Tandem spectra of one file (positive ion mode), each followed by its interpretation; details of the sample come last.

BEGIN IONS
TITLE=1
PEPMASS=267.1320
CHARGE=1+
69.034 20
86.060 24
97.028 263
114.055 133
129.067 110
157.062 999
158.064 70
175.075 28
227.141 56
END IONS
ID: Ion formula C11H20N2NaO4+; adduct and structure open. This ion alone may not settle the call. (p = 0.97). RT 308 s.
Annotated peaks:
- m/z 227.141 C11H19N2O3+ (HNaO lost)
- m/z 157.062 C6H9N2O3+
- m/z 129.067 C5H9N2O2+
- m/z 114.055 C5H8NO2+
- m/z 97.028 C5H5O2+

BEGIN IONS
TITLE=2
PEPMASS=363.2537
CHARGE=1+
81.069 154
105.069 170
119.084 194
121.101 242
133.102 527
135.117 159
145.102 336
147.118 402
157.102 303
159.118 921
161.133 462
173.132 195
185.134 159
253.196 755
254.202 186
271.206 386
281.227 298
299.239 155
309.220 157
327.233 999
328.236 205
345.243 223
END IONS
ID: Ion C22H35O4+, likely [M+H]+ of C22H34O4; structure open. Class: Steroids and steroid derivatives. (p = 0.83). RT 313 s.
Annotated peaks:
- m/z 345.243 C22H33O3+ (H2O lost)
- m/z 327.233 C22H31O2+ (2 H2O lost)
- m/z 309.220 C22H29O+ (3 H2O lost)
- m/z 299.239 C21H31O+ (CH2O2 + H2O lost)
- m/z 281.227 C21H29+ (CH6O4 lost)
- m/z 271.206 C19H27O+ (C3H8O3 lost)
- m/z 253.196 C19H25+
- m/z 185.134 C14H17+
- m/z 173.132 C13H17+
- m/z 161.133 C12H17+
- m/z 159.118 C12H15+
- m/z 157.102 C12H13+
- m/z 147.118 C11H15+
- m/z 145.102 C11H13+
- m/z 135.117 C10H15+
- m/z 133.102 C10H13+
- m/z 121.101 C9H13+
- m/z 81.069 C6H9+
Structure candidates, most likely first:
- Dinorhyocholic acid, CC(C(=O)O)C1CCC2C3C(O)C(O)C4CC(O)CCC4(C)C3CCC12C as [M+H-H2O]+: 0.12
- CC1C(=O)OC2CC3C4CCC5CC(O)C(O)CC5(C)C4CCC3(C)C21 as [M+H]+: 0.09
- CC(C(=O)O)C1CCC2C3CCC4CC(O)CCC4(C)C3C(=O)CC12C as [M+H]+: 0.08
- Dinoravicholic acid, CC(C(=O)O)C1C(O)CC2C3C(O)CC4CC(O)CCC4(C)C3CCC21C as [M+H-H2O]+: 0.07
- none of these: 0.64

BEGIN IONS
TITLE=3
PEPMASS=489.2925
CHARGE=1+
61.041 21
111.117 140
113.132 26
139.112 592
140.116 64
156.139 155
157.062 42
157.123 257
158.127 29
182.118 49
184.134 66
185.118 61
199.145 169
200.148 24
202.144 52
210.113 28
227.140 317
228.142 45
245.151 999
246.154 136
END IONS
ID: Ion formula C22H41N4O8+; adduct and structure open. Class: Carboxylic acids and derivatives. (p = 0.92). RT 317 s.
Annotated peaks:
- m/z 245.151 C11H21N2O4+
- m/z 227.140 C11H19N2O3+
- m/z 202.144 C10H20NO3+
- m/z 199.145 C10H19N2O2+
- m/z 185.118 C10H17O3+
- m/z 184.134 C10H18NO2+
- m/z 182.118 C10H16NO2+
- m/z 157.123 C9H17O2+
- m/z 157.062 C6H9N2O3+
- m/z 156.139 C9H18NO+
- m/z 139.112 C9H15O+
- m/z 111.117 C8H15+

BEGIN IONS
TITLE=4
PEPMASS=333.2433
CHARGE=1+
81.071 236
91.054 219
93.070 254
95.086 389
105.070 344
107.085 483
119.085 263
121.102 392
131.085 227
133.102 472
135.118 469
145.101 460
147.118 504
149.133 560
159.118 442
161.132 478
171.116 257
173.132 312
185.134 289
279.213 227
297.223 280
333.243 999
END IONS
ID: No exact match. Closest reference: 17beta-hydroxy-5beta-estran-3-one, CC12CCC3C4CCC(=O)CC4CCC3C1CCC2O ([M+H]+ 277.2162), shifted by +56.0262 (+C3H4O). Formula C21H32O3, [M+H]+. The link is tentative. RT 319 s.
Annotated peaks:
- m/z 333.243 C21H33O3+ precursor
- m/z 297.223 C21H29O+ (2 H2O lost)
- m/z 173.132 C13H17+
- m/z 171.116 C13H15+
- m/z 161.132 C12H17+
- m/z 159.118 C12H15+
- m/z 149.133 C11H17+
- m/z 147.118 C11H15+
- m/z 145.101 C11H13+
- m/z 135.118 C10H15+
- m/z 133.102 C10H13+
- m/z 131.085 C10H11+
- m/z 121.102 C9H13+
- m/z 119.085 C9H11+
- m/z 107.085 C8H11+
- m/z 105.070 C8H9+
- m/z 95.086 C7H11+
- m/z 93.070 C7H9+
- m/z 91.054 C7H7+

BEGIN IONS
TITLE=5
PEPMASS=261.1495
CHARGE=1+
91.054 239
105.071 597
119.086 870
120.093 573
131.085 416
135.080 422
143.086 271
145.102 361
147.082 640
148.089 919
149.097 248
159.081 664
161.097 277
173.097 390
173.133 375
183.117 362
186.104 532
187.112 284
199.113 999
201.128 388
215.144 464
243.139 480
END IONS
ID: Ion formula C16H21O3+; adduct and structure open. (p = 1.00). RT 320 s.
Annotated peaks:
- m/z 243.139 C16H19O2+ (H2O lost)
- m/z 215.144 C15H19O+ (CH2O2 lost)
- m/z 201.128 C14H17O+ (C2H4O2 lost)
- m/z 199.113 C14H15O+ (C2H6O2 lost)
- m/z 187.112 C13H15O+ (C3H6O2 lost)
- m/z 186.104 C13H14O+•
- m/z 183.117 C14H15+ (C2H6O3 lost)
- m/z 173.133 C13H17+ (C3H4O3 lost)
- m/z 173.097 C12H13O+ (C4H8O2 lost)
- m/z 161.097 C11H13O+
- m/z 159.081 C11H11O+
- m/z 149.097 C10H13O+
- m/z 148.089 C10H12O+•
- m/z 145.102 C11H13+
- m/z 143.086 C11H11+
- m/z 135.080 C9H11O+
- m/z 119.086 C9H11+
- m/z 105.071 C8H9+
- m/z 91.054 C7H7+

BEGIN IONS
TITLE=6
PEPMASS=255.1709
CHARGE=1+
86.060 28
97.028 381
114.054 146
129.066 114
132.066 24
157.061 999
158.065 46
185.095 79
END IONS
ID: Ion C13H23N2O3+, likely [M+H]+ of C13H22N2O3; structure open. Class: Diazines. (p = 0.97). RT 328 s.
Annotated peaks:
- m/z 157.061 C6H9N2O3+ (C7H14 lost)
- m/z 129.066 C5H9N2O2+
- m/z 97.028 C5H5O2+

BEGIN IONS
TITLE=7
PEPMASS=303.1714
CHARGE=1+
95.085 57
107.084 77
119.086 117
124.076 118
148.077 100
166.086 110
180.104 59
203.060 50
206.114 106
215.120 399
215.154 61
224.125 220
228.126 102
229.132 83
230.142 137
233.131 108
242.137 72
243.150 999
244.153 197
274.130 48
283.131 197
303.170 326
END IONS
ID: Ion C17H23N2O3+, likely [M+H]+ of C17H22N2O3; structure open. (p = 0.93). RT 334 s.
Annotated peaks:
- m/z 303.170 C17H23N2O3+ precursor
- m/z 243.150 C15H19N2O+ (C2H4O2 lost)
- m/z 230.142 C14H18N2O+•
- m/z 228.126 C14H16N2O+•
- m/z 215.154 C14H19N2+ (C3H4O3 lost)
- m/z 215.120 C13H15N2O+ (C4H8O2 lost)
- m/z 166.086 C9H12NO2+
- m/z 148.077 C9H10NO+
- m/z 124.076 C7H10NO+
- m/z 119.086 C9H11+
- m/z 95.085 C7H11+
Structure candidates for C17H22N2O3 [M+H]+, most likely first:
- CCC1=C(C)C(=O)NC1=Cc1[nH]c(C)c(CCC(=O)O)c1C: 0.15
- CCC1=C(CC)C(=Cc2[nH]cc(CCC(=O)O)c2C)NC1=O: 0.05
- CCC1=C(C)C(=O)NC1=Cc1cc(C)c(CCCC(=O)O)[nH]1: 0.03
- none of these: 0.77

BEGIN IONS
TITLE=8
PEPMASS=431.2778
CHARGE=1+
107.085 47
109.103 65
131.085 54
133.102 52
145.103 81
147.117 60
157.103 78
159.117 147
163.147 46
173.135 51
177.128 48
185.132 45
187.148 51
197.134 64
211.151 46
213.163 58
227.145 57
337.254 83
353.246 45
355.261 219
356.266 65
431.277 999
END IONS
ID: Ion formula C24H40NaO5+; adduct and structure open. (p = 0.97). RT 339 s.
Annotated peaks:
- m/z 431.277 C24H40NaO5+ precursor
- m/z 355.261 C22H36NaO2+ (C2H4O3 lost)
- m/z 353.246 C22H34NaO2+ (C2H6O3 lost)
- m/z 337.254 C24H33O+ (H7NaO4 lost)
- m/z 197.134 C15H17+
- m/z 187.148 C14H19+
- m/z 185.132 C14H17+
- m/z 177.128 C12H17O+
- m/z 159.117 C12H15+
- m/z 147.117 C11H15+
- m/z 133.102 C10H13+
- m/z 107.085 C8H11+

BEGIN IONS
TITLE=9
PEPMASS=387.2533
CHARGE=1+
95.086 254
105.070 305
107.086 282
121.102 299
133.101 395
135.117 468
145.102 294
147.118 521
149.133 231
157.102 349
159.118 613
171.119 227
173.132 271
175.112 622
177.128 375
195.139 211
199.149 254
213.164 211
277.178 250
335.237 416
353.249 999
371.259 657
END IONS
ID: Level 3: related to the [M+H]+ ion of a known compound, CC(CCC(=O)O)C1CCC2C3CC(=O)C4CC(=O)CCC4(C)C3CCC12C, with -H2 (-2.0157 Da). So [M+H]+ of C24H34O4. Probably two fewer hydrogens (one more ring or double bond); the site is not known. Treat the relationship as a lead only. RT 351 s.
Annotated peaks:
- m/z 213.164 C16H21+
- m/z 199.149 C15H19+
- m/z 195.139 C12H19O2+
- m/z 177.128 C12H17O+
- m/z 175.112 C12H15O+
- m/z 173.132 C13H17+
- m/z 159.118 C12H15+
- m/z 157.102 C12H13+
- m/z 149.133 C11H17+
- m/z 147.118 C11H15+
- m/z 145.102 C11H13+
- m/z 135.117 C10H15+
- m/z 133.101 C10H13+
- m/z 121.102 C9H13+
- m/z 107.086 C8H11+
- m/z 105.070 C8H9+
- m/z 95.086 C7H11+

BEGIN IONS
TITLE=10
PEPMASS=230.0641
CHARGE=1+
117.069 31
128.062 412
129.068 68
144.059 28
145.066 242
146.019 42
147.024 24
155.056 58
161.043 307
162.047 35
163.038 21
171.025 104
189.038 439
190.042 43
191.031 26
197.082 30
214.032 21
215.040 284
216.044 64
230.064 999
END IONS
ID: Ion formula C13H12NOS+; adduct and structure open. (p = 0.97). RT 352 s.
Annotated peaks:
- m/z 230.064 C13H12NOS+ precursor
- m/z 215.040 C12H9NOS+•
- m/z 214.032 C12H8NOS+ (CH4 lost)
- m/z 189.038 C11H9OS+ (C2H3N lost)
- m/z 161.043 C10H9S+ (C3H3NO lost)
- m/z 145.066 C10H9O+ (C3H3NS lost)
- m/z 128.062 C10H8+•

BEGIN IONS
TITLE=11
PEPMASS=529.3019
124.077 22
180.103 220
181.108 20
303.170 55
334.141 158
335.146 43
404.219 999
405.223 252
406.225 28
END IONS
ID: No confident match or formula. RT 367 s.

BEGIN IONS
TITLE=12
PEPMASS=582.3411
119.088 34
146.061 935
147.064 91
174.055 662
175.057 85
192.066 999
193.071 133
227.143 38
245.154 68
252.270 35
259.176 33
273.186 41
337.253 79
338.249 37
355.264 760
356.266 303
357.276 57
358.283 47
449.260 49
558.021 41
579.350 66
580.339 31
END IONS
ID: No annotation. RT 404 s.

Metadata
Organism or sample type: Rattus norvegicus
Acquired on: impact
Preparation in this study: Cecal contents weighed and extracted with added solvent in deep-well plate; C18 reversed-phase UHPLC, Bruker maXis Impact, positive mode LC-MS/MS.
Sample: method: C18 reversed-phase UHPLC, positive mode, Bruker maXis Impact; material: cecal content
Repository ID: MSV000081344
